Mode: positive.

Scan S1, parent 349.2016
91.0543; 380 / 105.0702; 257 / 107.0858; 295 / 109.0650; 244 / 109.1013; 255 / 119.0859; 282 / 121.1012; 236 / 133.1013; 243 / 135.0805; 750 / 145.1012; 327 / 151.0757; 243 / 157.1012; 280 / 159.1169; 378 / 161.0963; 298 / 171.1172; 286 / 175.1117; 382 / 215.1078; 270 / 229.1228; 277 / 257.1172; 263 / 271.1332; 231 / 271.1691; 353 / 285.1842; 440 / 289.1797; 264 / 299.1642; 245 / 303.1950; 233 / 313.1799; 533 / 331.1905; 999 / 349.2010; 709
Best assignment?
Ion formula C20H29O5+; adduct and structure open. RT 8.7 min.
Fragment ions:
- m/z 349.2010 C20H29O5+ precursor
- m/z 331.1905 C20H27O4+
- m/z 313.1799 C20H25O3+
- m/z 303.1950 C19H27O3+
- m/z 299.1642 C19H23O3+
- m/z 289.1797 C18H25O3+
- m/z 271.1691 C18H23O2+
- m/z 271.1332 C17H19O3+
- m/z 229.1228 C15H17O2+
- m/z 215.1078 C14H15O2+
- m/z 175.1117 C12H15O+
- m/z 171.1172 C13H15+
- m/z 161.0963 C11H13O+
- m/z 159.1169 C12H15+
- m/z 157.1012 C12H13+
- m/z 151.0757 C9H11O2+
- m/z 145.1012 C11H13+
- m/z 135.0805 C9H11O+
- m/z 133.1013 C10H13+
- m/z 121.1012 C9H13+
- m/z 119.0859 C9H11+
- m/z 109.1013 C8H13+
- m/z 109.0650 C7H9O+
- m/z 107.0858 C8H11+
- m/z 105.0702 C8H9+
- m/z 91.0543 C7H7+

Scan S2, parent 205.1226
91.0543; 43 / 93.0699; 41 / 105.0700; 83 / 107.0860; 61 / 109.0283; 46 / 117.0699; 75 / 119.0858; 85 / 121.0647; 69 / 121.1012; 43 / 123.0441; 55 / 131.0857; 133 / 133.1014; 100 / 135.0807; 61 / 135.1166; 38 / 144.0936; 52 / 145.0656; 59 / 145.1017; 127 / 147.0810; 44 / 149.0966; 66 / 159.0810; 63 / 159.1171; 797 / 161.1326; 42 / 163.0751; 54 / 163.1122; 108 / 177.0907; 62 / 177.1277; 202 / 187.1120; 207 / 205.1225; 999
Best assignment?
Ion formula C13H17O2+; adduct and structure open. RT 8.7 min.
Fragment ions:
- m/z 205.1225 C13H17O2+ precursor
- m/z 187.1120 C13H15O+
- m/z 177.1277 C12H17O+
- m/z 177.0907 C11H13O2+
- m/z 163.1122 C11H15O+
- m/z 163.0751 C10H11O2+
- m/z 161.1326 C12H17+
- m/z 159.1171 C12H15+
- m/z 159.0810 C11H11O+
- m/z 149.0966 C10H13O+
- m/z 147.0810 C10H11O+
- m/z 145.1017 C11H13+
- m/z 145.0656 C10H9O+
- m/z 135.1166 C10H15+
- m/z 135.0807 C9H11O+
- m/z 133.1014 C10H13+
- m/z 131.0857 C10H11+
- m/z 123.0441 C7H7O2+
- m/z 121.1012 C9H13+
- m/z 121.0647 C8H9O+
- m/z 119.0858 C9H11+
- m/z 117.0699 C9H9+
- m/z 109.0283 C6H5O2+
- m/z 107.0860 C8H11+
- m/z 105.0700 C8H9+
- m/z 93.0699 C7H9+
- m/z 91.0543 C7H7+

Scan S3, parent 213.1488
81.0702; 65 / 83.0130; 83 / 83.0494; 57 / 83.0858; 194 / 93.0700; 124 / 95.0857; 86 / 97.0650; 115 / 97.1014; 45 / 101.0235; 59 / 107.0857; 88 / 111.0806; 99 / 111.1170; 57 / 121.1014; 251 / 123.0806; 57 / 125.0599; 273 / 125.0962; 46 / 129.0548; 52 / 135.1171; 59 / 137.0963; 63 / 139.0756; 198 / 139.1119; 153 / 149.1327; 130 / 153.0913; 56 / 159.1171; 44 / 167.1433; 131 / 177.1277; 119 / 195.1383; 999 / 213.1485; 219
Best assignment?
C12H21O3+; most likely C12H20O3 as [M+H]+. No structure assigned. RT 8.6 min.
Fragment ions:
- m/z 213.1485 C12H21O3+ precursor
- m/z 195.1383 C12H19O2+
- m/z 177.1277 C12H17O+
- m/z 167.1433 C11H19O+
- m/z 159.1171 C12H15+
- m/z 153.0913 C9H13O2+
- m/z 149.1327 C11H17+
- m/z 139.1119 C9H15O+
- m/z 139.0756 C8H11O2+
- m/z 137.0963 C9H13O+
- m/z 135.1171 C10H15+
- m/z 129.0548 C6H9O3+
- m/z 125.0962 C8H13O+
- m/z 125.0599 C7H9O2+
- m/z 123.0806 C8H11O+
- m/z 121.1014 C9H13+
- m/z 111.1170 C8H15+
- m/z 111.0806 C7H11O+
- m/z 107.0857 C8H11+
- m/z 101.0235 C4H5O3+
- m/z 97.1014 C7H13+
- m/z 97.0650 C6H9O+
- m/z 95.0857 C7H11+
- m/z 93.0700 C7H9+
- m/z 83.0858 C6H11+
- m/z 83.0494 C5H7O+
- m/z 83.0130 C4H3O2+
- m/z 81.0702 C6H9+

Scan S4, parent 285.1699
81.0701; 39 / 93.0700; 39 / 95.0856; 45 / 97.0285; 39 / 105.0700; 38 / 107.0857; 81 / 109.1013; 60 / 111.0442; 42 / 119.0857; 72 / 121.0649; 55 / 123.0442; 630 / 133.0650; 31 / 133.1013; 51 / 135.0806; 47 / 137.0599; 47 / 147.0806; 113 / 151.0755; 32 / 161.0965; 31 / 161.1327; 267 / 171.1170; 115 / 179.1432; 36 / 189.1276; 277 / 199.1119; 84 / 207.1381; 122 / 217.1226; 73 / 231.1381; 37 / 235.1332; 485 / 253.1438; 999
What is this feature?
C15H25O5+; most likely C15H24O5 as [M+H]+. No structure assigned. RT 8.6 min.
Fragment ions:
- m/z 253.1438 C14H21O4+
- m/z 235.1332 C14H19O3+
- m/z 217.1226 C14H17O2+
- m/z 207.1381 C13H19O2+
- m/z 199.1119 C14H15O+
- m/z 189.1276 C13H17O+
- m/z 171.1170 C13H15+
- m/z 161.1327 C12H17+
- m/z 147.0806 C10H11O+
- m/z 137.0599 C8H9O2+
- m/z 135.0806 C9H11O+
- m/z 133.1013 C10H13+
- m/z 123.0442 C7H7O2+
- m/z 121.0649 C8H9O+
- m/z 119.0857 C9H11+
- m/z 111.0442 C6H7O2+
- m/z 109.1013 C8H13+
- m/z 107.0857 C8H11+
- m/z 95.0856 C7H11+

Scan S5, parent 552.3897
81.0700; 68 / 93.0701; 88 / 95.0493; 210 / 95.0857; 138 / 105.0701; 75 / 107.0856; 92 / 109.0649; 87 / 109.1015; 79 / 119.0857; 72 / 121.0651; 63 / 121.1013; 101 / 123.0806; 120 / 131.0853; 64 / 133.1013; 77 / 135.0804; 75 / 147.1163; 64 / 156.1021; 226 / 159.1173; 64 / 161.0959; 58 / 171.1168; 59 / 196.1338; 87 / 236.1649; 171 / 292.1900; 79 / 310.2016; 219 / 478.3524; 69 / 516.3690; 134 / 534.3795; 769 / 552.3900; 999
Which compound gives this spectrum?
Ion formula C31H54NO7+; adduct and structure open. RT 8.5 min.
Fragment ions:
- m/z 552.3900 C31H54NO7+ precursor
- m/z 534.3795 C31H52NO6+
- m/z 516.3690 C31H50NO5+
- m/z 478.3524 C28H48NO5+
- m/z 310.2016 C17H28NO4+
- m/z 236.1649 C14H22NO2+
- m/z 196.1338 C11H18NO2+
- m/z 171.1168 C13H15+
- m/z 161.0959 C11H13O+
- m/z 159.1173 C12H15+
- m/z 156.1021 C8H14NO2+
- m/z 147.1163 C11H15+
- m/z 135.0804 C9H11O+
- m/z 133.1013 C10H13+
- m/z 131.0853 C10H11+
- m/z 123.0806 C8H11O+
- m/z 121.1013 C9H13+
- m/z 121.0651 C8H9O+
- m/z 119.0857 C9H11+
- m/z 109.1015 C8H13+
- m/z 109.0649 C7H9O+
- m/z 107.0856 C8H11+
- m/z 105.0701 C8H9+
- m/z 95.0857 C7H11+
- m/z 95.0493 C6H7O+
- m/z 93.0701 C7H9+
- m/z 81.0700 C6H9+

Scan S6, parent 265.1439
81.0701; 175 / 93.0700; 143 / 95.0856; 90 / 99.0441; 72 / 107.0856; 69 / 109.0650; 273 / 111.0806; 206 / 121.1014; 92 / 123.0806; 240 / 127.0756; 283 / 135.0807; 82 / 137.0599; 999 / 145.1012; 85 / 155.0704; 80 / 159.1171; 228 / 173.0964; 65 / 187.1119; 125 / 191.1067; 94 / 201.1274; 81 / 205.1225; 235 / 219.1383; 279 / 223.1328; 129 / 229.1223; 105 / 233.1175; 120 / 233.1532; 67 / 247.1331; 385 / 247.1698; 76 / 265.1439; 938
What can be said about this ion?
Ion formula C15H21O4+; adduct and structure open. RT 8.6 min.
Fragment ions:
- m/z 265.1439 C15H21O4+ precursor
- m/z 247.1331 C15H19O3+
- m/z 233.1175 C14H17O3+
- m/z 229.1223 C15H17O2+
- m/z 223.1328 C13H19O3+
- m/z 219.1383 C14H19O2+
- m/z 205.1225 C13H17O2+
- m/z 201.1274 C14H17O+
- m/z 191.1067 C12H15O2+
- m/z 187.1119 C13H15O+
- m/z 173.0964 C12H13O+
- m/z 159.1171 C12H15+
- m/z 155.0704 C8H11O3+
- m/z 145.1012 C11H13+
- m/z 137.0599 C8H9O2+
- m/z 135.0807 C9H11O+
- m/z 127.0756 C7H11O2+
- m/z 123.0806 C8H11O+
- m/z 121.1014 C9H13+
- m/z 111.0806 C7H11O+
- m/z 109.0650 C7H9O+
- m/z 107.0856 C8H11+
- m/z 99.0441 C5H7O2+
- m/z 95.0856 C7H11+
- m/z 93.0700 C7H9+
- m/z 81.0701 C6H9+

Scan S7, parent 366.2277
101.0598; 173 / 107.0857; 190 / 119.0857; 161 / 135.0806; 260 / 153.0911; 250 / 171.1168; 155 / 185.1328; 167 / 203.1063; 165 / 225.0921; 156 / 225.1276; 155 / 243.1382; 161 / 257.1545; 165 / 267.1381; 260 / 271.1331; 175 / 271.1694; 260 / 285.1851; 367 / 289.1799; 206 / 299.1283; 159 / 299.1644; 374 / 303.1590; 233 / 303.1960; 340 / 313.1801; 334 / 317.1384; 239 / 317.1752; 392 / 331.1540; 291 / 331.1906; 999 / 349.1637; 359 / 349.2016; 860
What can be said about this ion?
C20H32NO5+; most likely C20H28O5 as [M+NH4]+. No structure assigned. RT 8.7 min.
Fragment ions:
- m/z 349.2016 C20H29O5+
- m/z 331.1906 C20H27O4+
- m/z 317.1752 C19H25O4+
- m/z 313.1801 C20H25O3+
- m/z 303.1960 C19H27O3+
- m/z 303.1590 C18H23O4+
- m/z 299.1644 C19H23O3+
- m/z 289.1799 C18H25O3+
- m/z 285.1851 C19H25O2+
- m/z 271.1694 C18H23O2+
- m/z 271.1331 C17H19O3+
- m/z 267.1381 C18H19O2+
- m/z 257.1545 C17H21O2+
- m/z 203.1063 C13H15O2+
- m/z 185.1328 C14H17+
- m/z 171.1168 C13H15+
- m/z 153.0911 C9H13O2+
- m/z 135.0806 C9H11O+
- m/z 119.0857 C9H11+
- m/z 107.0857 C8H11+
- m/z 101.0598 C5H9O2+

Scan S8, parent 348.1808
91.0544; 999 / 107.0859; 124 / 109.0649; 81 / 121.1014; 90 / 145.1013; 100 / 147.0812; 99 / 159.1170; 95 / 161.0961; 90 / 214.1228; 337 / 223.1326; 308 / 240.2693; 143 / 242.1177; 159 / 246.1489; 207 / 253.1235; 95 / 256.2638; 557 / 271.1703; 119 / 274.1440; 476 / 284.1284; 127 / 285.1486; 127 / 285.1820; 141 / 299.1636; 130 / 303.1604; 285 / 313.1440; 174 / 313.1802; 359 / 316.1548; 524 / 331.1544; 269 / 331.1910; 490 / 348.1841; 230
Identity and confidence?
Ion formula C19H26NO5+; adduct and structure open. RT 8.7 min.
Fragment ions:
- m/z 348.1841 C19H26NO5+ precursor
- m/z 331.1544 C19H23O5+
- m/z 316.1548 C18H22NO4+
- m/z 313.1440 C19H21O4+
- m/z 285.1486 C18H21O3+
- m/z 284.1284 C17H18NO3+
- m/z 274.1440 C16H20NO3+
- m/z 271.1703 C18H23O2+
- m/z 253.1235 C17H17O2+
- m/z 246.1489 C15H20NO2+
- m/z 242.1177 C15H16NO2+
- m/z 223.1326 C13H19O3+
- m/z 214.1228 C14H16NO+
- m/z 161.0961 C11H13O+
- m/z 159.1170 C12H15+
- m/z 147.0812 C10H11O+
- m/z 145.1013 C11H13+
- m/z 121.1014 C9H13+
- m/z 109.0649 C7H9O+
- m/z 107.0859 C8H11+
- m/z 91.0544 C7H7+

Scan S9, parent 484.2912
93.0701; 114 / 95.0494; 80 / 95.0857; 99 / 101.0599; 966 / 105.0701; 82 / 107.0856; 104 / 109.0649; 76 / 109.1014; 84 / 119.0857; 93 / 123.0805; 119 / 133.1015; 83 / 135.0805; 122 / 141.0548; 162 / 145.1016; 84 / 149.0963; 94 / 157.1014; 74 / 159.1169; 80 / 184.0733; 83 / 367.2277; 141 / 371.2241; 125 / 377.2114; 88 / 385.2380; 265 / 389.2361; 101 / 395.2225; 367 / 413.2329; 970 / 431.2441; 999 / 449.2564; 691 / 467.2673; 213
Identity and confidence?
C25H42NO8+; most likely C25H38O8 as [M+NH4]+. No structure assigned. RT 8.7 min.
Fragment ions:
- m/z 431.2441 C25H35O6+
- m/z 413.2329 C25H33O5+
- m/z 395.2225 C25H31O4+
- m/z 385.2380 C24H33O4+
- m/z 367.2277 C24H31O3+
- m/z 159.1169 C12H15+
- m/z 157.1014 C12H13+
- m/z 149.0963 C10H13O+
- m/z 145.1016 C11H13+
- m/z 141.0548 C7H9O3+
- m/z 135.0805 C9H11O+
- m/z 133.1015 C10H13+
- m/z 123.0805 C8H11O+
- m/z 119.0857 C9H11+
- m/z 109.1014 C8H13+
- m/z 109.0649 C7H9O+
- m/z 107.0856 C8H11+
- m/z 105.0701 C8H9+
- m/z 101.0599 C5H9O2+
- m/z 95.0857 C7H11+
- m/z 95.0494 C6H7O+
- m/z 93.0701 C7H9+

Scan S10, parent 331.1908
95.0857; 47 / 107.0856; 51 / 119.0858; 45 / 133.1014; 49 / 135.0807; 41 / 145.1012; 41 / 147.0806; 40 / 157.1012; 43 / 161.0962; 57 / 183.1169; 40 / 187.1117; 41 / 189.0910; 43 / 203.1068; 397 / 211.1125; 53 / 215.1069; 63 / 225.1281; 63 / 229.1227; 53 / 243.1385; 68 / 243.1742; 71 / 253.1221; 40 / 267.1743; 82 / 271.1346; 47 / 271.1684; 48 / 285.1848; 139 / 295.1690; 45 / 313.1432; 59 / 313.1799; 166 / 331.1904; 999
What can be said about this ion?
Ion formula C20H27O4+; adduct and structure open. RT 8.5 min.
Fragment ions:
- m/z 331.1904 C20H27O4+ precursor
- m/z 313.1799 C20H25O3+
- m/z 295.1690 C20H23O2+
- m/z 285.1848 C19H25O2+
- m/z 267.1743 C19H23O+
- m/z 253.1221 C17H17O2+
- m/z 243.1742 C17H23O+
- m/z 243.1385 C16H19O2+
- m/z 229.1227 C15H17O2+
- m/z 225.1281 C16H17O+
- m/z 215.1069 C14H15O2+
- m/z 211.1125 C15H15O+
- m/z 203.1068 C13H15O2+
- m/z 189.0910 C12H13O2+
- m/z 187.1117 C13H15O+
- m/z 183.1169 C14H15+
- m/z 161.0962 C11H13O+
- m/z 157.1012 C12H13+
- m/z 147.0806 C10H11O+
- m/z 145.1012 C11H13+
- m/z 135.0807 C9H11O+
- m/z 133.1014 C10H13+
- m/z 119.0858 C9H11+
- m/z 107.0856 C8H11+
- m/z 95.0857 C7H11+

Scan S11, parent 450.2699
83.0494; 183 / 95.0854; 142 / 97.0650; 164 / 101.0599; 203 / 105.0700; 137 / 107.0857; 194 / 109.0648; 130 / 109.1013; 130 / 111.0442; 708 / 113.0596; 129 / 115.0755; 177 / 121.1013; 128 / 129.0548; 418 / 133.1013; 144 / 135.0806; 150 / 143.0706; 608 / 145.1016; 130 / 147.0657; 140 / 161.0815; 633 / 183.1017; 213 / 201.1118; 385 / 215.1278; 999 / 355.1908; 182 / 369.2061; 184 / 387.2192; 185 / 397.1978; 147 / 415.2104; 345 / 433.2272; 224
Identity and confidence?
C21H40NO9+; most likely C21H36O9 as [M+NH4]+. No structure assigned. RT 8.6 min.
Fragment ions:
- m/z 215.1278 C11H19O4+
- m/z 201.1118 C10H17O4+
- m/z 183.1017 C10H15O3+
- m/z 161.0815 C7H13O4+
- m/z 147.0657 C6H11O4+
- m/z 145.1016 C11H13+
- m/z 143.0706 C7H11O3+
- m/z 135.0806 C9H11O+
- m/z 133.1013 C10H13+
- m/z 129.0548 C6H9O3+
- m/z 121.1013 C9H13+
- m/z 115.0755 C6H11O2+
- m/z 113.0596 C6H9O2+
- m/z 111.0442 C6H7O2+
- m/z 109.1013 C8H13+
- m/z 109.0648 C7H9O+
- m/z 107.0857 C8H11+
- m/z 105.0700 C8H9+
- m/z 101.0599 C5H9O2+
- m/z 97.0650 C6H9O+
- m/z 95.0854 C7H11+
- m/z 83.0494 C5H7O+

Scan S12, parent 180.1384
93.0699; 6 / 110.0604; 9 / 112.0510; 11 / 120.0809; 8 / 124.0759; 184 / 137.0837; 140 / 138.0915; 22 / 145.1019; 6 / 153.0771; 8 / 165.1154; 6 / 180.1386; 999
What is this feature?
Ion formula C11H18NO+; adduct and structure open. RT 8.6 min.
Fragment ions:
- m/z 180.1386 C11H18NO+ precursor
- m/z 138.0915 C8H12NO+
- m/z 137.0837 C8H11NO+•
- m/z 124.0759 C7H10NO+
- m/z 120.0809 C8H10N+
- m/z 110.0604 C6H8NO+

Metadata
Source given for the study: Ocean Environmental Samples
Acquired on: Q Exactive
Method: Q Exactive LC-MS
Dataset: 220420 PlumesBlooms EnvMetabOrbi
